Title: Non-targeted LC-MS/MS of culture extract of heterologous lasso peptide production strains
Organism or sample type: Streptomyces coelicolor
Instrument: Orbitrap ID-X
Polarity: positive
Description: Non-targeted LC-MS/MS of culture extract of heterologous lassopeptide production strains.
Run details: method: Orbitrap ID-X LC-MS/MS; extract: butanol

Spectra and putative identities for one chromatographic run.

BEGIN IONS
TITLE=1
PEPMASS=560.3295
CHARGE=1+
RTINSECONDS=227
84.0808 9 C5H10N+
86.0964 9 C5H12N+
100.0394 6 C4H6NO2+
100.0757 27 C5H10NO+
102.0914 4
128.1071 5 C7H14NO+
154.0864 12 C8H12NO2+
161.1288 9 C7H17N2O2+
165.1022 3
182.0814 18 C9H12NO3+
185.1286 5 C9H17N2O2+
200.0920 100 C9H14NO4+
201.1237 48 C9H17N2O3+
227.1395 26 C11H19N2O3+
243.1347 9 C11H19N2O4+
283.1299 6 C13H19N2O5+
301.1402 7 C13H21N2O6+
328.1872 4
334.1977 4
361.2449 30 C16H33N4O5+ (C9H13NO4 lost)
400.2080 6 C18H30N3O7+ (C7H16N2O2 lost)
END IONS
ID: Likely formula C25H45N5O9 ([M+H]+, ion C25H46N5O9+).
Possible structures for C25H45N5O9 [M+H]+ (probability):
5% CC(=O)NCCCCCN(O)C(=O)CCC(=O)NCCCCCN(O)C(=O)CCC(=O)NC(C(=O)O)C(C)C (in silico)
5% CC(=O)NCCCCCN(O)C(=O)CCC(=O)NCCCCCN(O)C(=O)CCC(=O)NCCCCC(=O)O (in silico)
4% CC(=O)N(O)CCCCCNC(=O)CCC(=O)N(O)CCCCCNC(=O)CCC(=O)N(O)CCCCC=O (in silico)
86% other

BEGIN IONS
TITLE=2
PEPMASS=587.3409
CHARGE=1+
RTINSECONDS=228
84.0807 42 C5H10N+
88.0756 16 C4H10NO+
100.0393 14 C4H6NO2+
102.0913 17 C5H12NO+
140.0707 8 C7H10NO2+
154.0864 16 C8H12NO2+
165.1025 13 C9H13N2O+
166.0865 10 C9H12NO2+
168.1021 6 C9H14NO2+
169.0974 11 C8H13N2O2+
183.1131 16 C9H15N2O2+
187.1080 89 C8H15N2O3+
201.1237 100 C9H17N2O3+
227.1395 25
269.1140 7
283.1298 16
301.1405 7
345.2501 8
361.2451 6
387.2250 51 C17H31N4O6+
401.2408 27 C18H33N4O6+ (C8H14N2O3 lost)
587.3407 36 C26H47N6O9+ (precursor)
END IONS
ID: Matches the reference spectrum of desmethylenylnocardamine. Formula C26H46N6O9, ion [M+H]+, structure O=C1CCC(=O)NCCCCCN(O)C(=O)CCC(=O)NCCCCCN(O)C(=O)CCC(=O)NCCCCN1O. A positional isomer or stereoisomer could give the same spectrum.

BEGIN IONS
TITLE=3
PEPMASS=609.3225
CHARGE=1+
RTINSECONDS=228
92.0475 12 C4H7NNa+
106.0633 20 C5H9NNa+
123.0055 10 C4H4NaO3+
123.0901 27 C5H12N2Na+
167.1169 68
223.1075 62 C11H15N2O3+
265.1189 14
265.2027 20 C14H25N4O+
267.1341 43
279.2194 15 C17H29NO2+•
292.1656 10 C15H22N3O3+
309.1935 64
323.1246 15
323.2084 45
349.2233 13
365.2198 100
367.2363 29
409.2115 54
423.2268 34
465.2360 10
467.2534 12
509.3100 32 C24H41N6O6+ (C2H5NaO3 lost)
END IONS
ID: Formula C26H46N6O9, ion [M+Na]+. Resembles desmethylenylnocardamine (O=C1CCC(=O)N(O)CCCCCNC(=O)CCC(=O)N(O)CCCCNC(=O)CCC(=O)N(O)CCCCCN1) but not peak for peak; possibly an isomer.

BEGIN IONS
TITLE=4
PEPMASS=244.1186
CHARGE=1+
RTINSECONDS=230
55.0542 28 C4H7+ (C7H11NO5 lost)
57.0698 20 C4H9+ (C7H9NO5 lost)
67.0541 49 C5H7+ (C6H11NO5 lost)
68.0575 29
69.0698 100 C5H9+ (C6H9NO5 lost)
81.0698 17 C6H9+ (C5H9NO5 lost)
83.0491 24 C5H7O+ (C6H11NO4 lost)
84.0443 95 C4H6NO+ (C7H12O4 lost)
84.0525 13
84.0807 73 C5H10N+ (C6H8O5 lost)
85.0841 16
86.0963 69 C5H12N+ (C6H6O5 lost)
87.0996 14
97.0648 19 C6H9O+ (C5H9NO4 lost)
102.0549 29 C4H8NO2+ (C7H10O3 lost)
107.0854 12 C8H11+ (C3H7NO5 lost)
108.0890 16
109.1012 39 C8H13+ (C3H5NO5 lost)
110.1046 60
129.1023 38
130.0500 90 C5H8NO3+ (C6H10O2 lost)
148.0607 50 C5H10NO4+ (C6H8O lost)
END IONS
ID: Likely formula C11H17NO5 ([M+H]+, ion C11H18NO5+).
Possible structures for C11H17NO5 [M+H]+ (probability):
10% 2-(hex-2-enoylamino)pentanedioic acid, CCCC=CC(=O)NC(CCC(=O)O)C(=O)O (in silico)
90% other

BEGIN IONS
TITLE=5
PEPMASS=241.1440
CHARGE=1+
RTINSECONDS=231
55.0543 19 C4H7+ (C9H14O4 lost)
67.0543 30 C5H7+ (C8H14O4 lost)
69.0699 9 C5H9+ (C8H12O4 lost)
71.0492 22 C4H7O+ (C9H14O3 lost)
79.0543 39 C6H7+ (C7H14O4 lost)
81.0699 39 C6H9+ (C7H12O4 lost)
83.0492 15 C5H7O+ (C8H14O3 lost)
83.0856 8 C6H11+ (C7H10O4 lost)
91.0543 24 C7H7+ (C6H14O4 lost)
93.0699 27 C7H9+ (C6H12O4 lost)
95.0856 35 C7H11+ (C6H10O4 lost)
105.0700 16 C8H9+ (C5H12O4 lost)
107.0856 100 C8H11+ (C5H10O4 lost)
117.0701 8 C9H9+ (C4H12O4 lost)
119.0857 30 C9H11+ (C4H10O4 lost)
123.0806 7 C8H11O+ (C5H10O3 lost)
135.1171 9 C10H15+ (C3H6O4 lost)
141.0913 14 C8H13O2+ (C5H8O2 lost)
145.1015 8 C11H13+ (C2H8O4 lost)
181.1228 39 C11H17O2+ (C2H4O2 lost)
199.1334 20 C11H19O3+ (C2H2O lost)
205.1231 14 C13H17O2+ (2 H2O lost)
END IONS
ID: Likely formula C13H20O4 ([M+H]+, ion C13H21O4+).
